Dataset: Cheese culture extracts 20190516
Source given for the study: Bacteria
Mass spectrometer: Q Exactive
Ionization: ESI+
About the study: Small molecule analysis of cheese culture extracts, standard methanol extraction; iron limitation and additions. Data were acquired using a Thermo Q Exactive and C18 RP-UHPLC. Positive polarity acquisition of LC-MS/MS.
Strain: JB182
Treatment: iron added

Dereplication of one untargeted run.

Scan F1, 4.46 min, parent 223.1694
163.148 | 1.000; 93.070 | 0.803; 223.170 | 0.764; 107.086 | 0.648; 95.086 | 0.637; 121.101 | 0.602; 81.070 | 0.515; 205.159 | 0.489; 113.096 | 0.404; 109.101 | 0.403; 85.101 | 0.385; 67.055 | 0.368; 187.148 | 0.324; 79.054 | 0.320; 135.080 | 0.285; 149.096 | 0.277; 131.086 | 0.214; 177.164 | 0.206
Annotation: The ion is C14H23O2+. (p = 1.00).
Assigned peaks: m/z 67.055 C5H7+ | m/z 79.054 C6H7+ | m/z 81.070 C6H9+ | m/z 85.101 C6H13+ | m/z 93.070 C7H9+ | m/z 95.086 C7H11+ | m/z 107.086 C8H11+ | m/z 109.101 C8H13+ | m/z 113.096 C7H13O+ | m/z 121.101 C9H13+ | m/z 135.080 C9H11O+ | m/z 149.096 C10H13O+ | m/z 163.148 C12H19+ | m/z 177.164 C13H21+ | m/z 187.148 C14H19+ | m/z 205.159 C14H21O+ | m/z 223.170 precursor

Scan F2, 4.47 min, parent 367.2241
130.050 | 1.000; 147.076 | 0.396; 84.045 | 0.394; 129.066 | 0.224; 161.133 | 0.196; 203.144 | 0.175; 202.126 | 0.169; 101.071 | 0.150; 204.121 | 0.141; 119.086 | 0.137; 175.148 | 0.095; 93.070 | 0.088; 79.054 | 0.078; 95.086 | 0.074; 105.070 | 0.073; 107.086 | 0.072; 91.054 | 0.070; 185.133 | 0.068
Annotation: C19H31N2O5+; most likely C19H30N2O5 as [M+H]+. No structure assigned. (p = 0.76).
Assigned peaks: m/z 79.054 C6H7+ | m/z 84.045 C4H6NO+ | m/z 91.054 C7H7+ | m/z 93.070 C7H9+ | m/z 95.086 C7H11+ | m/z 101.071 C4H9N2O+ | m/z 105.070 C8H9+ | m/z 107.086 C8H11+ | m/z 119.086 C9H11+ | m/z 129.066 C5H9N2O2+ | m/z 130.050 C5H8NO3+ | m/z 147.076 C5H11N2O3+ | m/z 161.133 C12H17+ | m/z 175.148 C13H19+ | m/z 185.133 C14H17+ | m/z 203.144 C14H19O+

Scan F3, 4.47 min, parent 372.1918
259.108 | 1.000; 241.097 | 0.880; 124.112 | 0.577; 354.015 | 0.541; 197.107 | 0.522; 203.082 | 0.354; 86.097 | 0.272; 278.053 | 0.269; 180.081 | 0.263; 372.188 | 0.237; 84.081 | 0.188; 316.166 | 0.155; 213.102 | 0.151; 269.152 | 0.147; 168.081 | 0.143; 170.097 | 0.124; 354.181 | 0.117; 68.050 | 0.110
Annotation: The ion is C20H26N3O4+. (p = 0.99).
Assigned peaks: m/z 68.050 C4H6N+ | m/z 84.081 C5H10N+ | m/z 86.097 C5H12N+ | m/z 124.112 C8H14N+ | m/z 168.081 C12H10N+ | m/z 170.097 C12H12N+ | m/z 180.081 C13H10N+ | m/z 197.107 C13H13N2+ | m/z 203.082 C11H11N2O2+ | m/z 213.102 C13H13N2O+ | m/z 241.097 C14H13N2O2+ | m/z 259.108 C14H15N2O3+ | m/z 269.152 C16H19N3O+• | m/z 316.166 C17H22N3O3+ | m/z 354.181 C20H24N3O3+ | m/z 372.188 precursor

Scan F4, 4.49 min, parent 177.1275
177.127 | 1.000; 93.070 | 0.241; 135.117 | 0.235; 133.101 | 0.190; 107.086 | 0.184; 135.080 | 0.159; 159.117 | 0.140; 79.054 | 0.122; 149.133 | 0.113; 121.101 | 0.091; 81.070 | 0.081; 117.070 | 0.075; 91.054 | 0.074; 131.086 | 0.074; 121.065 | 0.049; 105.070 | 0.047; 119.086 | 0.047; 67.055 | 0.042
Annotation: The ion is C12H17O+. (p = 1.00).
Assigned peaks: m/z 67.055 C5H7+ | m/z 79.054 C6H7+ | m/z 81.070 C6H9+ | m/z 91.054 C7H7+ | m/z 93.070 C7H9+ | m/z 105.070 C8H9+ | m/z 107.086 C8H11+ | m/z 117.070 C9H9+ | m/z 119.086 C9H11+ | m/z 121.065 C8H9O+ | m/z 121.101 C9H13+ | m/z 131.086 C10H11+ | m/z 133.101 C10H13+ | m/z 135.080 C9H11O+ | m/z 135.117 C10H15+ | m/z 149.133 C11H17+ | m/z 159.117 C12H15+ | m/z 177.127 precursor

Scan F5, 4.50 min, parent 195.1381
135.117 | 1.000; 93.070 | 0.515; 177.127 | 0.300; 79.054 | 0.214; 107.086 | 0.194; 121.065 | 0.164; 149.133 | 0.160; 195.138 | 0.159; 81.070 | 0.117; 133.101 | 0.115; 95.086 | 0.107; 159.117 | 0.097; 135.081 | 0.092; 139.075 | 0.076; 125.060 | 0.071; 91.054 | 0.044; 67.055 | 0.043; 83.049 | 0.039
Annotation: The ion is C12H19O2+. (p = 1.00).
Assigned peaks: m/z 67.055 C5H7+ | m/z 79.054 C6H7+ | m/z 81.070 C6H9+ | m/z 91.054 C7H7+ | m/z 93.070 C7H9+ | m/z 95.086 C7H11+ | m/z 107.086 C8H11+ | m/z 121.065 C8H9O+ | m/z 125.060 C7H9O2+ | m/z 133.101 C10H13+ | m/z 135.081 C9H11O+ | m/z 135.117 C10H15+ | m/z 139.075 C8H11O2+ | m/z 149.133 C11H17+ | m/z 159.117 C12H15+ | m/z 177.127 C12H17O+ | m/z 195.138 precursor

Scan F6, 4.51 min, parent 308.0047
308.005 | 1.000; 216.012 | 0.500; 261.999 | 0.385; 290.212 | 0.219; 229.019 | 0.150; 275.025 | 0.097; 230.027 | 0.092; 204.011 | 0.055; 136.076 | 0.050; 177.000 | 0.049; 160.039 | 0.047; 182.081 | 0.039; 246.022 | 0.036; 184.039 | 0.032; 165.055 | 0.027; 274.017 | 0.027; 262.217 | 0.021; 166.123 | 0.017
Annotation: C13H10NO4S2+; most likely C13H9NO4S2 as [M+H]+. No structure assigned. (p = 0.93).
Assigned peaks: m/z 160.039 C9H6NO2+ | m/z 177.000 C9H5O2S+ | m/z 184.039 C11H6NO2+ | m/z 204.011 C10H6NO2S+ | m/z 216.012 C11H6NO2S+ | m/z 229.019 C12H7NO2S+• | m/z 230.027 C12H8NO2S+ | m/z 246.022 C12H8NO3S+ | m/z 261.999 C12H8NO2S2+ | m/z 274.017 C13H8NO4S+ | m/z 275.025 C13H9NO4S+• | m/z 308.005 precursor

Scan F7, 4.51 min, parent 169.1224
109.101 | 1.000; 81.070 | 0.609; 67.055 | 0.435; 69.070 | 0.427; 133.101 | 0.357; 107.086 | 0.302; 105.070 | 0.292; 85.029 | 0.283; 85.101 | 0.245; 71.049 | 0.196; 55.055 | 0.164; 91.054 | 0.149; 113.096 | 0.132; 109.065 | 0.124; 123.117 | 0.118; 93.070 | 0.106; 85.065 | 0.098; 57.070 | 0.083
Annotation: The ion is C10H17O2+. (p = 1.00).
Assigned peaks: m/z 55.055 C4H7+ | m/z 57.070 C4H9+ | m/z 67.055 C5H7+ | m/z 69.070 C5H9+ | m/z 71.049 C4H7O+ | m/z 81.070 C6H9+ | m/z 85.029 C4H5O2+ | m/z 85.065 C5H9O+ | m/z 85.101 C6H13+ | m/z 91.054 C7H7+ | m/z 93.070 C7H9+ | m/z 105.070 C8H9+ | m/z 107.086 C8H11+ | m/z 109.065 C7H9O+ | m/z 109.101 C8H13+ | m/z 113.096 C7H13O+ | m/z 123.117 C9H15+ | m/z 133.101 C10H13+

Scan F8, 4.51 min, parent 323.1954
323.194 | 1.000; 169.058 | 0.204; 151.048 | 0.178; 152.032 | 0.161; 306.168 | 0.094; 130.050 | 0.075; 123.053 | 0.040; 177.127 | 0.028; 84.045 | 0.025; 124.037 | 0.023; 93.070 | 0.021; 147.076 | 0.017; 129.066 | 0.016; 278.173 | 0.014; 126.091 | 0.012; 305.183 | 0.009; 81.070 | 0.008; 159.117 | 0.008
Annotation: Level 3: related to the [M+Na]+ ion of a known compound, CCCC(=O)NC(CCC(N)=O)C(=O)O, with +C6H12 (+84.0939 Da). So [M+Na]+ of C15H28N2O4. The link is tentative.
Assigned peaks: m/z 123.053 C4H8N2NaO+ | m/z 124.037 C4H7NNaO2+ | m/z 151.048 C5H8N2NaO2+ | m/z 152.032 C5H7NNaO3+ | m/z 169.058 C5H10N2NaO3+ | m/z 278.173 C14H25NNaO3+ | m/z 305.183 C15H26N2NaO3+ | m/z 306.168 C15H25NNaO4+ | m/z 323.194 precursor

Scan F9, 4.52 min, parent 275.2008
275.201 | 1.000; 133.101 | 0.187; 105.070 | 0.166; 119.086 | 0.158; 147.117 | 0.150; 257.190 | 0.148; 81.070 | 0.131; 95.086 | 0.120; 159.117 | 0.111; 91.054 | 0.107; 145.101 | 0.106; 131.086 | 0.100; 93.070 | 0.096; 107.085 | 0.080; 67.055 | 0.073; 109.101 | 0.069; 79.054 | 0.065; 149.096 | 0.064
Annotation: The ion is C18H27O2+. Class: Fatty Acyls. (p = 1.00).
Assigned peaks: m/z 67.055 C5H7+ | m/z 79.054 C6H7+ | m/z 81.070 C6H9+ | m/z 91.054 C7H7+ | m/z 93.070 C7H9+ | m/z 95.086 C7H11+ | m/z 105.070 C8H9+ | m/z 107.085 C8H11+ | m/z 109.101 C8H13+ | m/z 119.086 C9H11+ | m/z 131.086 C10H11+ | m/z 133.101 C10H13+ | m/z 145.101 C11H13+ | m/z 147.117 C11H15+ | m/z 149.096 C10H13O+ | m/z 159.117 C12H15+ | m/z 257.190 C18H25O+ | m/z 275.201 precursor

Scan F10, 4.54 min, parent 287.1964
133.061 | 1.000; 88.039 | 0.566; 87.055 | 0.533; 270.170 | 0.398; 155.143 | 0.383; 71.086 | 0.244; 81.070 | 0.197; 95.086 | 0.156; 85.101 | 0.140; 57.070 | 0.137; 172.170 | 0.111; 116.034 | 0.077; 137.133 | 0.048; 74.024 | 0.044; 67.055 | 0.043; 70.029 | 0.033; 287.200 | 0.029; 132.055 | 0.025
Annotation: C14H27N2O4+; most likely C14H26N2O4 as [M+H]+. No structure assigned. Class: Carboxylic acids and derivatives. (p = 0.99).
Assigned peaks: m/z 57.070 C4H9+ | m/z 67.055 C5H7+ | m/z 71.086 C5H11+ | m/z 74.024 C2H4NO2+ | m/z 81.070 C6H9+ | m/z 85.101 C6H13+ | m/z 87.055 C3H7N2O+ | m/z 88.039 C3H6NO2+ | m/z 95.086 C7H11+ | m/z 116.034 C4H6NO3+ | m/z 133.061 C4H9N2O3+ | m/z 137.133 C10H17+ | m/z 155.143 C10H19O+ | m/z 172.170 C10H22NO+ | m/z 270.170 C14H24NO4+ | m/z 287.200 precursor
Structure candidates for C14H26N2O4 [M+H]+, most likely first: Asn-C10:0, CCCCCCCCCC(=O)NC(CC(N)=O)C(=O)O (in silico) (0.11) | 2-amino-4-(decanoylamino)-4-oxobutanoic acid, CCCCCCCCCC(=O)NC(=O)CC(N)C(=O)O (0.03) | something else (0.86)

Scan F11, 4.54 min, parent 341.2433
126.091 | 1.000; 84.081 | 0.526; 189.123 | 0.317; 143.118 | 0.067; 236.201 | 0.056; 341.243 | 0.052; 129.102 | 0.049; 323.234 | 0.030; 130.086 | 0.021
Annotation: C18H33N2O4+; most likely C18H32N2O4 as [M+H]+. No structure assigned. Class: Carboxylic acids and derivatives. (p = 0.99).
Assigned peaks: m/z 84.081 C5H10N+ | m/z 126.091 C7H12NO+ | m/z 129.102 C6H13N2O+ | m/z 143.118 C7H15N2O+ | m/z 189.123 C8H17N2O3+ | m/z 236.201 C15H26NO+ | m/z 341.243 precursor

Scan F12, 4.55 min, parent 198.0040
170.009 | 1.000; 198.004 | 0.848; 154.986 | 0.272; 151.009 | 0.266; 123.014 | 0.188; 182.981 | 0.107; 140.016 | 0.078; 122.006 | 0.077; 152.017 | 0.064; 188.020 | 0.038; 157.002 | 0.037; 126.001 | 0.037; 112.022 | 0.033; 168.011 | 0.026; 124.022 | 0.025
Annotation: The ion is C8H8NOS2+. (p = 0.98).
Assigned peaks: m/z 122.006 C6H4NS+ | m/z 123.014 C6H5NS+• | m/z 140.016 C6H6NOS+ | m/z 151.009 C7H5NOS+• | m/z 152.017 C7H6NOS+ | m/z 154.986 C6H5NS2+• | m/z 170.009 C7H8NS2+ | m/z 182.981 C7H5NOS2+• | m/z 198.004 precursor

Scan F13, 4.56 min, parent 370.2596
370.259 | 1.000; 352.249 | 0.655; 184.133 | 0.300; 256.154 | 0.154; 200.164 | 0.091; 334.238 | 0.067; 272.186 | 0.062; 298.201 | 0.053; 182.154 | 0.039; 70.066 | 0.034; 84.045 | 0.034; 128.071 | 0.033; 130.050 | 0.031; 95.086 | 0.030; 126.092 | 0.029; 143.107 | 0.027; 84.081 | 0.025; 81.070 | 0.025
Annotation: Formula only (level 4): C20H35NO5, [M+H]+.
Assigned peaks: m/z 70.066 C4H8N+ | m/z 84.045 C4H6NO+ | m/z 95.086 C7H11+ | m/z 126.092 C7H12NO+ | m/z 128.071 C6H10NO2+ | m/z 130.050 C5H8NO3+ | m/z 143.107 C8H15O2+ | m/z 182.154 C11H20NO+ | m/z 184.133 C10H18NO2+ | m/z 200.164 C11H22NO2+ | m/z 256.154 C13H22NO4+ | m/z 272.186 C14H26NO4+ | m/z 298.201 C16H28NO4+ | m/z 334.238 C20H32NO3+ | m/z 352.249 C20H34NO4+ | m/z 370.259 precursor

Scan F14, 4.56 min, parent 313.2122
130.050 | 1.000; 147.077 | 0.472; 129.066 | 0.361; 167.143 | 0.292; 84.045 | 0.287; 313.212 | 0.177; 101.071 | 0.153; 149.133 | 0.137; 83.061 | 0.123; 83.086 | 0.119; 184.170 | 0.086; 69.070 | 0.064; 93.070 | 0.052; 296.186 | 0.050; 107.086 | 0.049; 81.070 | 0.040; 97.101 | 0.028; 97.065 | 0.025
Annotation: The ion is C16H29N2O4+. Class: Carboxylic acids and derivatives. (p = 1.00).
Assigned peaks: m/z 69.070 C5H9+ | m/z 83.061 C4H7N2+ | m/z 83.086 C6H11+ | m/z 84.045 C4H6NO+ | m/z 93.070 C7H9+ | m/z 101.071 C4H9N2O+ | m/z 107.086 C8H11+ | m/z 129.066 C5H9N2O2+ | m/z 130.050 C5H8NO3+ | m/z 147.077 C5H11N2O3+ | m/z 149.133 C11H17+ | m/z 167.143 C11H19O+ | m/z 184.170 C11H22NO+ | m/z 296.186 C16H26NO4+ | m/z 313.212 precursor

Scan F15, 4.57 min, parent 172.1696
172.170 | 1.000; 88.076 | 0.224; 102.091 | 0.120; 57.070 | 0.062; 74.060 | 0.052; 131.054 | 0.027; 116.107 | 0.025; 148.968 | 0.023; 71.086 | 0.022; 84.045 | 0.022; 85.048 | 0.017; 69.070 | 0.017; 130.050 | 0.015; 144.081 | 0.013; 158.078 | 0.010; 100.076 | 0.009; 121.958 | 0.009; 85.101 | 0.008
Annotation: C10H22NO+; most likely C10H21NO as [M+H]+. No structure assigned. Class: Fatty Acyls. (p = 0.98).
Assigned peaks: m/z 57.070 C4H9+ | m/z 69.070 C5H9+ | m/z 71.086 C5H11+ | m/z 74.060 C3H8NO+ | m/z 88.076 C4H10NO+ | m/z 100.076 C5H10NO+ | m/z 102.091 C5H12NO+ | m/z 116.107 C6H14NO+ | m/z 172.170 precursor
Structure candidates for C10H21NO [M+H]+, most likely first: Decanamide, CCCCCCCCCC(N)=O (0.58) | something else (0.42)

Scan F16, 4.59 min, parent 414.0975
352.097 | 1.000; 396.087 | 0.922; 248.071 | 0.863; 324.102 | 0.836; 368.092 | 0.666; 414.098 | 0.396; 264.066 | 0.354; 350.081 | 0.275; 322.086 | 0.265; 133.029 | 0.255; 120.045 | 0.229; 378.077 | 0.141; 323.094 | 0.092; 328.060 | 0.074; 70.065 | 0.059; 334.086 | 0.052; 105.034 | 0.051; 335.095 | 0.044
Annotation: The ion is C24H16NO6+. (p = 0.96).
Assigned peaks: m/z 105.034 C7H5O+ | m/z 120.045 C7H6NO+ | m/z 133.029 C8H5O2+ | m/z 248.071 C16H10NO2+ | m/z 264.066 C16H10NO3+ | m/z 322.086 C22H12NO2+ | m/z 324.102 C22H14NO2+ | m/z 334.086 C23H12NO2+ | m/z 350.081 C23H12NO3+ | m/z 352.097 C23H14NO3+ | m/z 368.092 C23H14NO4+ | m/z 396.087 C24H14NO5+ | m/z 414.098 precursor

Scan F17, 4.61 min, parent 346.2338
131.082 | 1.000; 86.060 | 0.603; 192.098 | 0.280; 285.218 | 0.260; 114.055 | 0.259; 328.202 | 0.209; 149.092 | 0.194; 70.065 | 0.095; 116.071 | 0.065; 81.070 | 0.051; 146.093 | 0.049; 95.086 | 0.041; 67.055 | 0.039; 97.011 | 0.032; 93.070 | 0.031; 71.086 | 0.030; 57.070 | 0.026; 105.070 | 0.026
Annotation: C16H32N3O5+; most likely C16H31N3O5 as [M+H]+. No structure assigned. Class: Carboxylic acids and derivatives. (p = 0.98).
Assigned peaks: m/z 70.065 C4H8N+ | m/z 81.070 C6H9+ | m/z 86.060 C4H8NO+ | m/z 95.086 C7H11+ | m/z 114.055 C5H8NO2+ | m/z 116.071 C5H10NO2+ | m/z 131.082 C5H11N2O2+ | m/z 146.093 C5H12N3O2+ | m/z 149.092 C5H13N2O3+ | m/z 192.098 C6H14N3O4+ | m/z 285.218 C15H29N2O3+

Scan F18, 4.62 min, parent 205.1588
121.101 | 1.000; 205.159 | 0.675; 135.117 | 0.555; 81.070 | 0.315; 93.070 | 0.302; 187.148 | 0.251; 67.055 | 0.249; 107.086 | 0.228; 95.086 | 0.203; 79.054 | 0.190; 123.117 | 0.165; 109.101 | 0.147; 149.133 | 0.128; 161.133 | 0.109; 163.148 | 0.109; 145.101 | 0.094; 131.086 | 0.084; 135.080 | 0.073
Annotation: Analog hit: FA 20:3 | [M+H-H2O]+ | delta -84.0939 | -C6H12. Ion formula C14H21O+. The scaffold is a hypothesis.
Assigned peaks: m/z 67.055 C5H7+ | m/z 79.054 C6H7+ | m/z 81.070 C6H9+ | m/z 93.070 C7H9+ | m/z 95.086 C7H11+ | m/z 107.086 C8H11+ | m/z 109.101 C8H13+ | m/z 121.101 C9H13+ | m/z 123.117 C9H15+ | m/z 131.086 C10H11+ | m/z 135.117 C10H15+ | m/z 145.101 C11H13+ | m/z 149.133 C11H17+ | m/z 161.133 C12H17+ | m/z 163.148 C12H19+ | m/z 187.148 C14H19+ | m/z 205.159 precursor

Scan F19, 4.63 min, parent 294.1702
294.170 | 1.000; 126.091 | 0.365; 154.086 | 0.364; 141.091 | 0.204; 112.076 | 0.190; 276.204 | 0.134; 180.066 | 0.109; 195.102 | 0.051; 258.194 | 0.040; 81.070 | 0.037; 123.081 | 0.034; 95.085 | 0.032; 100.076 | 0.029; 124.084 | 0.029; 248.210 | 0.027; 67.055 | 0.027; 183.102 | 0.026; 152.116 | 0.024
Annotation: The ion is C16H24NO4+. (p = 0.99).
Assigned peaks: m/z 67.055 C5H7+ | m/z 81.070 C6H9+ | m/z 95.085 C7H11+ | m/z 100.076 C5H10NO+ | m/z 112.076 C6H10NO+ | m/z 123.081 C8H11O+ | m/z 126.091 C7H12NO+ | m/z 141.091 C8H13O2+ | m/z 154.086 C8H12NO2+ | m/z 180.066 C9H10NO3+ | m/z 183.102 C10H15O3+ | m/z 195.102 C11H15O3+ | m/z 294.170 precursor

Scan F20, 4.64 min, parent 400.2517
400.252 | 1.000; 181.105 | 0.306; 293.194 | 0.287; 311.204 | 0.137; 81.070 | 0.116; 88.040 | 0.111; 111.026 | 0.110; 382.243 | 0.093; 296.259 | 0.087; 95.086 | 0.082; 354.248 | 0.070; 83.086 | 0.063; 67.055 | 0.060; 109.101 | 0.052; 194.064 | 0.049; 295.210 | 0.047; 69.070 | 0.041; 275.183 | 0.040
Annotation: Best ion formula, uncertain: C21H38NO4S+. (p = 0.66).
Assigned peaks: m/z 67.055 C5H7+ | m/z 69.070 C5H9+ | m/z 81.070 C6H9+ | m/z 83.086 C6H11+ | m/z 88.040 C3H6NO2+ | m/z 95.086 C7H11+ | m/z 109.101 C8H13+ | m/z 111.026 C6H7S+ | m/z 181.105 C11H17S+ | m/z 194.064 C10H12NOS+ | m/z 275.183 C18H27S+ | m/z 293.194 C18H29OS+ | m/z 295.210 C18H31OS+ | m/z 296.259 C18H34NO2+ | m/z 311.204 C18H31O2S+ | m/z 400.252 precursor
